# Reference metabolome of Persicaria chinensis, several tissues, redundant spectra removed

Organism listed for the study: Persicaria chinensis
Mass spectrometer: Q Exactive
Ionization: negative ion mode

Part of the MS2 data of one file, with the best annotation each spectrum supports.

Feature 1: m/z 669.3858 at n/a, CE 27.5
strong (>30%): 150.069 [C9H10O2-•] 179.108 [C11H15O2-] 507.334 [C29H47O7-] 669.386 [C35H57O12- precursor]
medium (5-30%): 163.076 [C10H11O2-] 164.084 [C10H12O2-•] 327.218 [C18H31O5-] 489.322 [C29H45O6-] 508.336 621.234 633.234
weak (<5%): 149.061 [C9H9O2-] 171.103 [C9H15O3-] 178.100 461.333 463.345 [C28H47O5-] 506.320 609.231
Annotation: Ion C35H57O12-, likely [M-H]- of C35H58O12; structure open. Confidence 0.94.

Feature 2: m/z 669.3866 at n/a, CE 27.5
strong (>30%): 150.069 [C9H10O2-•] 669.386 [C35H57O12- precursor]
medium (5-30%): 149.061 [C9H9O2-] 163.077 [C10H11O2-] 164.085 [C10H12O2-•] 179.108 [C11H15O2-] 446.304 [C27H42O5-•] 461.328 [C28H45O5-] 507.333 [C29H47O7-]
weak (<5%): 125.025 [C6H5O3-] 169.015 [C7H5O5-] 176.085 178.101 327.218 [C18H31O5-] 460.322 489.323 [C29H45O6-] 506.326 508.338
Annotation: Ion C35H57O12-, likely [M-H]- of C35H58O12; structure open. Confidence 0.97.

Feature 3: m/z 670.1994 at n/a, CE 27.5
strong (>30%): 125.025 [C6H5O3-] 169.014 [C7H5O5-] 453.104 [C20H21O12-]
medium (5-30%): 123.009 124.017 [C6H4O3-•] 130.088 [C6H12NO2-] 139.040 [C7H7O3-] 151.004 168.007 172.098 [C8H14NO3-] 313.056 [C13H13O9-] 454.108 635.089
weak (<5%): 107.014 139.004 140.012 183.030
Annotation: Formula only (level 4): C29H37NO17, [M-H]-.

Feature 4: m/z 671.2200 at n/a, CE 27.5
strong (>30%): 88.988 [C2HO4-]
medium (5-30%): 60.993 [CHO3-] 89.025 [C3H5O3-] 125.025 [C6H5O3-] 169.014 [C7H5O5-] 635.124
Annotation: Ion formula probably C30H39O17-. Confidence 0.89.

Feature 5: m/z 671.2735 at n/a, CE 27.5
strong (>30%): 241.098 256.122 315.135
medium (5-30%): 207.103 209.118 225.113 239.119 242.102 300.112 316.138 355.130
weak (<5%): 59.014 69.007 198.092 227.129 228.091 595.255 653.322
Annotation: No confident match or formula.
